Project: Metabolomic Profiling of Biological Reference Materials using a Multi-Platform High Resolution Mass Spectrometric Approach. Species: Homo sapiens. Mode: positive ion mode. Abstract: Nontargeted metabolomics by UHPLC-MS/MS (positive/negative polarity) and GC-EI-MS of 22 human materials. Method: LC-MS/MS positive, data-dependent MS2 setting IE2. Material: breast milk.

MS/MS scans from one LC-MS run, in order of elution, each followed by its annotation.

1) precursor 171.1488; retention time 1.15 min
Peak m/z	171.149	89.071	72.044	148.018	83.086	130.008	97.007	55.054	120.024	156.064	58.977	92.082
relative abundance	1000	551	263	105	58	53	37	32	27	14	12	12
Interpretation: Likely formula C9H18N2O ([M+H]+, ion C9H19N2O+).
Ranked candidates for C9H18N2O [M+H]+: 25% 3-Cyclohexyl-1,1-dimethylurea, CN(C)C(=O)NC1CCCCC1 | 75% something else
Annotated peaks: 55.054: C4H7+ | 72.044: C3H6NO+ (loss of C6H13N) | 83.086: C6H11+ (loss of C3H8N2O) | 89.071: C3H9N2O+ (loss of C6H10) | 171.149: C9H19N2O+ (precursor)

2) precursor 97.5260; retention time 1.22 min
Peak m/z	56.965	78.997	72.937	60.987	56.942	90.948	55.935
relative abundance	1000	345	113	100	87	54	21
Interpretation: Unknown.

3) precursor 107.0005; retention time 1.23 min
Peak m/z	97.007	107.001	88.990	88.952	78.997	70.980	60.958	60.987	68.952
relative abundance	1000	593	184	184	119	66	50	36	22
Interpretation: No annotation.

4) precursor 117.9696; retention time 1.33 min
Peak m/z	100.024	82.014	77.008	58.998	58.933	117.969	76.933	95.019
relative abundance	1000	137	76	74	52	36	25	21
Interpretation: No confident match or formula.

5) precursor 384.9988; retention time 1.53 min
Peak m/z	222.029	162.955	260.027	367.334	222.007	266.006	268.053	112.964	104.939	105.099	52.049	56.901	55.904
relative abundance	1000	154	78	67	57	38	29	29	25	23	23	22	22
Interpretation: No confident match or formula.

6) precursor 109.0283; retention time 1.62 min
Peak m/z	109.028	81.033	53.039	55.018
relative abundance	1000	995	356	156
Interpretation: The ion is C6H5O2+.
Ranked candidates: 27% 1,4-benzoquinone, O=C1C=CC(=O)C=C1 as [M+H]+ | 10% 5-Hydroxymethyl-2-furancarboxaldehyde, O=Cc1ccc(CO)o1 as [M+H-H2O]+ | 6% 1,2-Benzoquinone, O=C1C=CC=CC1=O as [M+H]+ | 57% something else
Annotated peaks: 53.039: C4H5+ (loss of C2O2) | 55.018: C3H3O+ (loss of C3H2O) | 81.033: C5H5O+ (loss of CO) | 109.028: C6H5O2+ (precursor)

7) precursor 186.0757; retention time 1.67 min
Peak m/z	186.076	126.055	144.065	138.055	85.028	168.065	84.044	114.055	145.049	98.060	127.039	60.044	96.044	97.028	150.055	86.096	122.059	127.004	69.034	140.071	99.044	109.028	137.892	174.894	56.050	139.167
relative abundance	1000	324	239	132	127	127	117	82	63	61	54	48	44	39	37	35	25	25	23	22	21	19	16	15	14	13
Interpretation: Formula only (level 4): ion C8H12NO4+; adduct uncertain.
Annotated peaks: 56.050: C3H6N+ | 60.044: C2H6NO+ | 69.034: C4H5O+ | 84.044: C4H6NO+ | 85.028: C4H5O2+ | 86.096: C5H12N+ (loss of C3O4) | 96.044: C5H6NO+ (loss of C3H6O3) | 97.028: C5H5O2+ (loss of C3H7NO2) | 98.060: C5H8NO+ (loss of C3H4O3) | 99.044: C5H7O2+ (loss of C3H5NO2) | 109.028: C6H5O2+ (loss of C2H7NO2) | 114.055: C5H8NO2+ (loss of C3H4O2) | 122.059: C7H8NO+ (loss of CH2O2 + H2O) | 126.055: C6H8NO2+ (loss of C2H4O2) | 127.039: C6H7O3+ (loss of C2H5NO) | 138.055: C7H8NO2+ (loss of CH4O2) | 140.071: C7H10NO2+ (loss of CH2O2) | 144.065: C6H10NO3+ (loss of C2H2O) | 145.049: C6H9O4+ (loss of C2H3N) | 150.055: C8H8NO2+ (loss of 2 H2O) | 168.065: C8H10NO3+ (loss of H2O) | 186.076: C8H12NO4+ (precursor)

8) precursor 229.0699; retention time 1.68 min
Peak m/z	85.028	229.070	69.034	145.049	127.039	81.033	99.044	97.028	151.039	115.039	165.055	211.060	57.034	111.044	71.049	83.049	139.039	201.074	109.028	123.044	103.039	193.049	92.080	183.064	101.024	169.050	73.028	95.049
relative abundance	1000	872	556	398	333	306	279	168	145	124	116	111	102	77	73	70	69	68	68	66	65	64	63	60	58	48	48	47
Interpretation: The ion is C10H13O6+.
Annotated peaks: 57.034: C3H5O+ | 69.034: C4H5O+ | 71.049: C4H7O+ | 73.028: C3H5O2+ | 81.033: C5H5O+ | 83.049: C5H7O+ | 85.028: C4H5O2+ | 95.049: C6H7O+ | 97.028: C5H5O2+ | 99.044: C5H7O2+ | 101.024: C4H5O3+ | 103.039: C4H7O3+ | 109.028: C6H5O2+ | 111.044: C6H7O2+ | 115.039: C5H7O3+ | 123.044: C7H7O2+ | 127.039: C6H7O3+ | 139.039: C7H7O3+ (loss of C3H6O3) | 145.049: C6H9O4+ (loss of C4H4O2) | 151.039: C8H7O3+ (loss of C2H6O3) | 165.055: C9H9O3+ (loss of CH2O2 + H2O) | 169.050: C8H9O4+ (loss of C2H4O2) | 183.064: C9H11O4+ (loss of CH2O2) | 193.049: C10H9O4+ (loss of 2 H2O) | 211.060: C10H11O5+ (loss of H2O) | 229.070: C10H13O6+ (precursor)

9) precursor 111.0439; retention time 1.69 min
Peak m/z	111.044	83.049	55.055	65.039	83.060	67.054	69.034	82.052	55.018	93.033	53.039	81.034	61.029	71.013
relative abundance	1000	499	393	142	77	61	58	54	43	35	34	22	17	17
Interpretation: The ion is C6H7O2+.
Annotated peaks: 53.039: C4H5+ (loss of C2H2O2) | 55.018: C3H3O+ (loss of C3H4O) | 55.055: C4H7+ (loss of C2O2) | 65.039: C5H5+ (loss of CH2O2) | 67.054: C5H7+ (loss of CO2) | 69.034: C4H5O+ (loss of C2H2O) | 81.034: C5H5O+ (loss of CH2O) | 83.049: C5H7O+ (loss of CO) | 93.033: C6H5O+ (loss of H2O) | 111.044: C6H7O2+ (precursor)

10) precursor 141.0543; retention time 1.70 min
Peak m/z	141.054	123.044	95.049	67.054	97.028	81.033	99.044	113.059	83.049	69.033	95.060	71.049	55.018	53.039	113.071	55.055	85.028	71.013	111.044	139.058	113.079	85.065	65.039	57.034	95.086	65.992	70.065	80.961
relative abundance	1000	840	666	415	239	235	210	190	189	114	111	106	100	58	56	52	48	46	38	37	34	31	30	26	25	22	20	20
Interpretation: The ion is C7H9O3+.
Annotated peaks: 53.039: C4H5+ (loss of C3H4O3) | 55.018: C3H3O+ (loss of C4H6O2) | 55.055: C4H7+ (loss of C3H2O3) | 67.054: C5H7+ (loss of C2H2O3) | 69.033: C4H5O+ (loss of C3H4O2) | 71.013: C3H3O2+ (loss of C4H6O) | 71.049: C4H7O+ (loss of C3H2O2) | 81.033: C5H5O+ (loss of C2H4O2) | 83.049: C5H7O+ (loss of C2H2O2) | 85.028: C4H5O2+ (loss of C3H4O) | 95.049: C6H7O+ (loss of CH2O2) | 97.028: C5H5O2+ (loss of C2H4O) | 99.044: C5H7O2+ (loss of C2H2O) | 111.044: C6H7O2+ (loss of CH2O) | 113.059: C6H9O2+ (loss of CO) | 123.044: C7H7O2+ (loss of H2O) | 141.054: C7H9O3+ (precursor)

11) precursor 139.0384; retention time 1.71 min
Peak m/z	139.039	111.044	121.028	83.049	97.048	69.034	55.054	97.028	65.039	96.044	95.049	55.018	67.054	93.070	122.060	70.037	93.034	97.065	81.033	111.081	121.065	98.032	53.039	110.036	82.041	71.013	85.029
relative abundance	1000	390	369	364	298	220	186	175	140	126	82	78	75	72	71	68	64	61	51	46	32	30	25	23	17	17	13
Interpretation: The ion is C7H7O3+.
Annotated peaks: 53.039: C4H5+ (loss of C3H2O3) | 55.018: C3H3O+ (loss of C4H4O2) | 55.054: C4H7+ (loss of C3O3) | 65.039: C5H5+ (loss of C2H2O3) | 67.054: C5H7+ (loss of C2O3) | 69.034: C4H5O+ (loss of C3H2O2) | 71.013: C3H3O2+ (loss of C4H4O) | 81.033: C5H5O+ (loss of C2H2O2) | 83.049: C5H7O+ (loss of C2O2) | 93.034: C6H5O+ (loss of CH2O2) | 95.049: C6H7O+ (loss of CO2) | 97.028: C5H5O2+ (loss of C2H2O) | 111.044: C6H7O2+ (loss of CO) | 121.028: C7H5O2+ (loss of H2O) | 139.039: C7H7O3+ (precursor)

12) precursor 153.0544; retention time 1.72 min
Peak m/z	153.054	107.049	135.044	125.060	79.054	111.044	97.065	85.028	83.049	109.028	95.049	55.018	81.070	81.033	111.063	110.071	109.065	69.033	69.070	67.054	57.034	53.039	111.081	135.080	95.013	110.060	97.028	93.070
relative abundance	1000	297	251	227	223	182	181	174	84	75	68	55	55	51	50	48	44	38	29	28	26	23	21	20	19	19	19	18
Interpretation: The ion is C8H9O3+.
Annotated peaks: 53.039: C4H5+ | 55.018: C3H3O+ (loss of C5H6O2) | 57.034: C3H5O+ (loss of C5H4O2) | 67.054: C5H7+ (loss of C3H2O3) | 69.033: C4H5O+ (loss of C4H4O2) | 69.070: C5H9+ (loss of C3O3) | 79.054: C6H7+ (loss of C2H2O3) | 81.033: C5H5O+ (loss of C3H4O2) | 81.070: C6H9+ (loss of C2O3) | 83.049: C5H7O+ (loss of C3H2O2) | 85.028: C4H5O2+ (loss of C4H4O) | 95.013: C5H3O2+ (loss of C3H6O) | 95.049: C6H7O+ (loss of C2H2O2) | 97.028: C5H5O2+ (loss of C3H4O) | 97.065: C6H9O+ (loss of C2O2) | 107.049: C7H7O+ (loss of CH2O2) | 109.028: C6H5O2+ (loss of C2H4O) | 109.065: C7H9O+ (loss of CO2) | 111.044: C6H7O2+ (loss of C2H2O) | 125.060: C7H9O2+ (loss of CO) | 135.044: C8H7O2+ (loss of H2O) | 153.054: C8H9O3+ (precursor)

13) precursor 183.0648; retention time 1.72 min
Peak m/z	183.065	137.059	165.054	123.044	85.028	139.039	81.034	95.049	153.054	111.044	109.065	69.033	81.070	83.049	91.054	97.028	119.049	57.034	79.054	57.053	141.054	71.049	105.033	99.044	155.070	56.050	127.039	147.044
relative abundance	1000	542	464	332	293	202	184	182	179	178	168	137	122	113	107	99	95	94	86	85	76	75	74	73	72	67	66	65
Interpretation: The ion is C9H11O4+.
Annotated peaks: 57.034: C3H5O+ | 69.033: C4H5O+ | 71.049: C4H7O+ | 79.054: C6H7+ | 81.034: C5H5O+ | 81.070: C6H9+ | 83.049: C5H7O+ | 85.028: C4H5O2+ (loss of C5H6O2) | 91.054: C7H7+ (loss of C2H4O4) | 95.049: C6H7O+ (loss of C3H4O3) | 97.028: C5H5O2+ (loss of C4H6O2) | 99.044: C5H7O2+ (loss of C4H4O2) | 105.033: C7H5O+ (loss of C2H6O3) | 109.065: C7H9O+ (loss of C2H2O3) | 111.044: C6H7O2+ (loss of C3H4O2) | 119.049: C8H7O+ (loss of CH2O2 + H2O) | 123.044: C7H7O2+ (loss of C2H4O2) | 127.039: C6H7O3+ (loss of C3H4O) | 137.059: C8H9O2+ (loss of CH2O2) | 139.039: C7H7O3+ (loss of C2H4O) | 141.054: C7H9O3+ (loss of C2H2O) | 147.044: C9H7O2+ (loss of 2 H2O) | 153.054: C8H9O3+ (loss of CH2O) | 155.070: C8H11O3+ (loss of CO) | 165.054: C9H9O3+ (loss of H2O) | 183.065: C9H11O4+ (precursor)

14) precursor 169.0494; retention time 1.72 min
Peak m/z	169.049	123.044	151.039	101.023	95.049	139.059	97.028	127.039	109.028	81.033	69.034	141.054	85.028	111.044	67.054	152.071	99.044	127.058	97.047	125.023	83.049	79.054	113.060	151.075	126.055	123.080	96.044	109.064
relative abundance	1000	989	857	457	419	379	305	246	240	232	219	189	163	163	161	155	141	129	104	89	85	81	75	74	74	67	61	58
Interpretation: The ion is C8H9O4+.
Annotated peaks: 67.054: C5H7+ | 69.034: C4H5O+ | 79.054: C6H7+ (loss of C2H2O4) | 81.033: C5H5O+ (loss of C3H4O3) | 83.049: C5H7O+ (loss of C3H2O3) | 85.028: C4H5O2+ (loss of C4H4O2) | 95.049: C6H7O+ (loss of C2H2O3) | 97.028: C5H5O2+ (loss of C3H4O2) | 99.044: C5H7O2+ (loss of C3H2O2) | 101.023: C4H5O3+ (loss of C4H4O) | 109.028: C6H5O2+ (loss of C2H4O2) | 111.044: C6H7O2+ (loss of C2H2O2) | 113.060: C6H9O2+ (loss of C2O2) | 123.044: C7H7O2+ (loss of CH2O2) | 125.023: C6H5O3+ (loss of C2H4O) | 127.039: C6H7O3+ (loss of C2H2O) | 141.054: C7H9O3+ (loss of CO) | 151.039: C8H7O3+ (loss of H2O) | 169.049: C8H9O4+ (precursor)

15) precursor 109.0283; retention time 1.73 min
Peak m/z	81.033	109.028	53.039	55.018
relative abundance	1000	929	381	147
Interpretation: The ion is C6H5O2+.
Ranked candidates: 27% 1,4-benzoquinone, O=C1C=CC(=O)C=C1 as [M+H]+ | 10% 5-Hydroxymethyl-2-furancarboxaldehyde, O=Cc1ccc(CO)o1 as [M+H-H2O]+ | 6% 1,2-Benzoquinone, O=C1C=CC=CC1=O as [M+H]+ | 57% something else
Annotated peaks: 53.039: C4H5+ (loss of C2O2) | 55.018: C3H3O+ (loss of C3H2O) | 81.033: C5H5O+ (loss of CO) | 109.028: C6H5O2+ (precursor)

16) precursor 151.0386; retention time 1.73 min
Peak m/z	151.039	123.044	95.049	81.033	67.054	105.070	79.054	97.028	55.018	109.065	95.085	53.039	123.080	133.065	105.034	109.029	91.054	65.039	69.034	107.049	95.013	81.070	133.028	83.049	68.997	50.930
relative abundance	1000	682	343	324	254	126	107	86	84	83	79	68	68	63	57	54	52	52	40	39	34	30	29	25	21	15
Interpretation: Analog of Vanillin (COc1cc(C=O)ccc1O); mass difference -2.0157, -H2. (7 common, 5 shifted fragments) Formula C8H6O3, [M+H]+. The link is tentative. Possibly an in-source product of 14.
Annotated peaks: 53.039: C4H5+ (loss of C4H2O3) | 55.018: C3H3O+ (loss of C5H4O2) | 65.039: C5H5+ (loss of C3H2O3) | 67.054: C5H7+ (loss of C3O3) | 68.997: C3HO2+ (loss of C5H6O) | 69.034: C4H5O+ (loss of C4H2O2) | 79.054: C6H7+ (loss of C2O3) | 81.033: C5H5O+ (loss of C3H2O2) | 95.049: C6H7O+ (loss of C2O2) | 97.028: C5H5O2+ (loss of C3H2O) | 105.034: C7H5O+ (loss of CH2O2) | 107.049: C7H7O+ (loss of CO2) | 109.029: C6H5O2+ (loss of C2H2O) | 123.044: C7H7O2+ (loss of CO) | 133.028: C8H5O2+ (loss of H2O) | 151.039: C8H7O3+ (precursor)

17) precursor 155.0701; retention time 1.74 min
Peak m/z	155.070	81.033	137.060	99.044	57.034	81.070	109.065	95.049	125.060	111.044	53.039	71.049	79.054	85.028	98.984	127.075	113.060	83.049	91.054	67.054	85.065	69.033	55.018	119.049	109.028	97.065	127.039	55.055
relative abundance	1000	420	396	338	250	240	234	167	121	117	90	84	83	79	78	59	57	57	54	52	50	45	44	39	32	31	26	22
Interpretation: The ion is C8H11O3+.
Annotated peaks: 53.039: C4H5+ | 55.018: C3H3O+ | 55.055: C4H7+ | 57.034: C3H5O+ (loss of C5H6O2) | 67.054: C5H7+ (loss of C3H4O3) | 69.033: C4H5O+ (loss of C4H6O2) | 71.049: C4H7O+ (loss of C4H4O2) | 79.054: C6H7+ (loss of C2H4O3) | 81.033: C5H5O+ (loss of C3H6O2) | 81.070: C6H9+ (loss of C2H2O3) | 83.049: C5H7O+ (loss of C3H4O2) | 85.028: C4H5O2+ (loss of C4H6O) | 85.065: C5H9O+ (loss of C3H2O2) | 91.054: C7H7+ (loss of CH2O2 + H2O) | 95.049: C6H7O+ (loss of C2H4O2) | 97.065: C6H9O+ (loss of C2H2O2) | 99.044: C5H7O2+ (loss of C3H4O) | 109.028: C6H5O2+ (loss of C2H6O) | 109.065: C7H9O+ (loss of CH2O2) | 111.044: C6H7O2+ (loss of C2H4O) | 113.060: C6H9O2+ (loss of C2H2O) | 119.049: C8H7O+ (loss of 2 H2O) | 125.060: C7H9O2+ (loss of CH2O) | 127.039: C6H7O3+ (loss of C2H4) | 127.075: C7H11O2+ (loss of CO) | 137.060: C8H9O2+ (loss of H2O) | 155.070: C8H11O3+ (precursor)

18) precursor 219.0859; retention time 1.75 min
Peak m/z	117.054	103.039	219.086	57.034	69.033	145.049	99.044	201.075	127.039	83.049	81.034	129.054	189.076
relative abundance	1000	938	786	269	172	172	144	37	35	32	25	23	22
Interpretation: Likely formula C9H14O6 ([M+H]+, ion C9H15O6+).
Annotated peaks: 57.034: C3H5O+ | 69.033: C4H5O+ | 99.044: C5H7O2+ | 103.039: C4H7O3+ | 117.054: C5H9O3+ | 145.049: C6H9O4+ (loss of C3H6O2) | 219.086: C9H15O6+ (precursor)

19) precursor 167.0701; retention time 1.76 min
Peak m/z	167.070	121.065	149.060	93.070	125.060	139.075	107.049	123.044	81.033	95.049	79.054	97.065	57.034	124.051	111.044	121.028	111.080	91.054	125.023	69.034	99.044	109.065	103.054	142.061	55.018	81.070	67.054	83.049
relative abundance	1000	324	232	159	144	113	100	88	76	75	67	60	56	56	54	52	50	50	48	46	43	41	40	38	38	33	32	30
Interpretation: The ion is C9H11O3+.
Annotated peaks: 55.018: C3H3O+ | 57.034: C3H5O+ | 67.054: C5H7+ | 69.034: C4H5O+ (loss of C5H6O2) | 79.054: C6H7+ (loss of C3H4O3) | 81.033: C5H5O+ (loss of C4H6O2) | 81.070: C6H9+ (loss of C3H2O3) | 83.049: C5H7O+ (loss of C4H4O2) | 91.054: C7H7+ (loss of C2H4O3) | 93.070: C7H9+ (loss of C2H2O3) | 95.049: C6H7O+ (loss of C3H4O2) | 97.065: C6H9O+ (loss of C3H2O2) | 99.044: C5H7O2+ (loss of C4H4O) | 103.054: C8H7+ (loss of CH2O2 + H2O) | 107.049: C7H7O+ (loss of C2H4O2) | 109.065: C7H9O+ (loss of C2H2O2) | 111.044: C6H7O2+ (loss of C3H4O) | 111.080: C7H11O+ (loss of C2O2) | 121.028: C7H5O2+ (loss of C2H6O) | 121.065: C8H9O+ (loss of CH2O2) | 123.044: C7H7O2+ (loss of C2H4O) | 125.023: C6H5O3+ (loss of C3H6) | 125.060: C7H9O2+ (loss of C2H2O) | 139.075: C8H11O2+ (loss of CO) | 149.060: C9H9O2+ (loss of H2O) | 167.070: C9H11O3+ (precursor)

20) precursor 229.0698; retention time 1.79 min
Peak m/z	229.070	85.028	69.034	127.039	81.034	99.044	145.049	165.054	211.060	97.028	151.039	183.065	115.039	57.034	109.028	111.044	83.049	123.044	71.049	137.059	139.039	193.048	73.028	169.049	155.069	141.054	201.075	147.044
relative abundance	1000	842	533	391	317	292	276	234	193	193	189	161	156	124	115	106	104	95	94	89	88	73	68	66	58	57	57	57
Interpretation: The ion is C10H13O6+.
Annotated peaks: 57.034: C3H5O+ | 69.034: C4H5O+ | 71.049: C4H7O+ | 73.028: C3H5O2+ | 81.034: C5H5O+ | 83.049: C5H7O+ | 85.028: C4H5O2+ | 97.028: C5H5O2+ | 99.044: C5H7O2+ | 109.028: C6H5O2+ | 111.044: C6H7O2+ | 115.039: C5H7O3+ | 123.044: C7H7O2+ | 127.039: C6H7O3+ | 137.059: C8H9O2+ (loss of C2H4O4) | 139.039: C7H7O3+ (loss of C3H6O3) | 141.054: C7H9O3+ (loss of C3H4O3) | 145.049: C6H9O4+ (loss of C4H4O2) | 147.044: C9H7O2+ (loss of CH6O4) | 151.039: C8H7O3+ (loss of C2H6O3) | 155.069: C8H11O3+ (loss of C2H2O3) | 165.054: C9H9O3+ (loss of CH2O2 + H2O) | 169.049: C8H9O4+ (loss of C2H4O2) | 183.065: C9H11O4+ (loss of CH2O2) | 201.075: C9H13O5+ (loss of CO) | 211.060: C10H11O5+ (loss of H2O) | 229.070: C10H13O6+ (precursor)

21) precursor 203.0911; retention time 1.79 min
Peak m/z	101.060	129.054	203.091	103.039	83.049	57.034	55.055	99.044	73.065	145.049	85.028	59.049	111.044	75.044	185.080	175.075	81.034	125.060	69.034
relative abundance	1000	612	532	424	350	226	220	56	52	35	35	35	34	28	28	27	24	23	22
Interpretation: The ion is C9H15O5+.
Annotated peaks: 55.055: C4H7+ | 57.034: C3H5O+ | 73.065: C4H9O+ | 83.049: C5H7O+ | 99.044: C5H7O2+ | 101.060: C5H9O2+ | 103.039: C4H7O3+ | 129.054: C6H9O3+ (loss of C3H6O2) | 203.091: C9H15O5+ (precursor)

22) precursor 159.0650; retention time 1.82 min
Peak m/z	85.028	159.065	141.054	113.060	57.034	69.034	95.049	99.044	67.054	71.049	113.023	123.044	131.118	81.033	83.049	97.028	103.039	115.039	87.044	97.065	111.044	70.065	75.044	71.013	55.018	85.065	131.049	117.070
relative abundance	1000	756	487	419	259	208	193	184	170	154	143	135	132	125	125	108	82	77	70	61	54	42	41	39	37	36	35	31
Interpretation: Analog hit: Monomethyl glutaric acid | COC(=O)CCCC(=O)O | [M+H-H2O]+ | delta +30.0106 | +CH2O. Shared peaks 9, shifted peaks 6. That gives C7H11O4+. The link is tentative.
Annotated peaks: 55.018: C3H3O+ | 57.034: C3H5O+ | 67.054: C5H7+ (loss of C2H4O4) | 69.034: C4H5O+ (loss of C3H6O3) | 71.049: C4H7O+ (loss of C3H4O3) | 81.033: C5H5O+ (loss of C2H6O3) | 83.049: C5H7O+ (loss of C2H4O3) | 85.028: C4H5O2+ (loss of C3H6O2) | 85.065: C5H9O+ (loss of C2H2O3) | 87.044: C4H7O2+ (loss of C3H4O2) | 95.049: C6H7O+ (loss of CH2O2 + H2O) | 97.065: C6H9O+ (loss of CH2O3) | 99.044: C5H7O2+ (loss of C2H4O2) | 103.039: C4H7O3+ (loss of C3H4O) | 111.044: C6H7O2+ (loss of CH4O2) | 113.060: C6H9O2+ (loss of CH2O2) | 115.039: C5H7O3+ (loss of C2H4O) | 141.054: C7H9O3+ (loss of H2O) | 159.065: C7H11O4+ (precursor)
